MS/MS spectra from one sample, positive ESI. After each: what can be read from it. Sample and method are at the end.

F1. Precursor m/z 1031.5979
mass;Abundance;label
229.1321;5;C14H17N2O+
263.1201;3;
326.1932;27;
327.1931;6;
337.2411;12;C17H37O4S+
338.2456;5;
360.1802;9;
462.2621;100;C29H36NO4+
463.2644;41;
464.2608;10;
480.2723;50;
481.2759;16;
482.2786;5;
498.2846;35;
499.2878;9;
500.2879;3;
516.2945;13;
517.2996;3;
554.2468;5;
560.2599;4;
570.2130;4;
772.4153;3;
Annotation?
Ion formula C52H91N2O14S2+; adduct and structure open. Estimated probability 1.00. RT 3.8 min.
Possible structures for C26H45NO7S [2M+H]+ (probability): 0.30 Taurocholic acid, CC(CCC(=O)NCCS(=O)(=O)O)C1CCC2C3C(O)CC4CC(O)CCC4(C)C3CC(O)C12C; 0.03 CC1CC(O)CC2CC(O)C3C(CC(O)C4(C)C(C(C)CCC(=O)NCCS(=O)(=O)O)CCC34)C12; 0.67 none of these

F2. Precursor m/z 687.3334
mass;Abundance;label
70.0138;14;
86.0150;10;
86.0491;9;
110.0296;8;
116.0308;11;C5H4F2N+
171.0445;8;
183.1223;8;
189.0582;16;
199.0787;9;
201.0950;10;
211.1181;16;
212.0788;13;
213.0975;67;
214.1022;9;
217.0587;16;
229.1314;100;
230.1341;14;
235.0873;8;
288.1025;8;
440.2440;25;
534.2145;13;
633.8577;17;
Annotation?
Best formula C35H40F2N10O3 as [M+H]+; not identified further. RT 3.4 min.

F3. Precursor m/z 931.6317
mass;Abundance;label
158.0490;1;
227.1183;1;
319.2275;3;
337.2393;17;C20H33O4+
338.2426;4;
412.2763;100;
413.2795;30;
414.2835;5;
430.2877;69;
431.2914;20;
432.2947;3;
448.2995;27;C33H38N+
449.3022;7;
450.3055;1;
466.3104;31;C33H40NO+
467.3144;9;
468.3177;1;
What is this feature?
The ion is best explained as C52H87N2O12+. RT 4.0 min.

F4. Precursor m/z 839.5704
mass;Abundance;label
154.9522;9;
185.0612;5;
339.2238;4;
355.2528;6;
373.2644;7;
375.2691;5;
414.2935;18;
427.3202;6;
431.2703;100;
432.2716;22;
433.2811;5;C22H41O8+
449.2777;5;
450.3096;5;
492.2731;4;
Identity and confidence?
Tentative: Muricholic acid (C24H40O5, [2M+Na]+), CC(CCC(=O)O)C1CCC2C3C(O)C(O)C4CC(O)CCC4(C)C3CCC12C, or a close isomer. The isomer CC(CC(O)C(=O)O)C1CCC2C3C(O)CC4CC(O)CCC4(C)C3CCC12C fits about as well. RT 4.4 min.

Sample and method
Sample origin: Xenorhabdus hominickii
Mass spectrometer: impact HD
Medium: DSMZ medium 514
Extract: methanol
Strain: DSM 17903
Setting: growth temperature 30 C
Dataset: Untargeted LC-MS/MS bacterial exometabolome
Tags: Natural products
Accession: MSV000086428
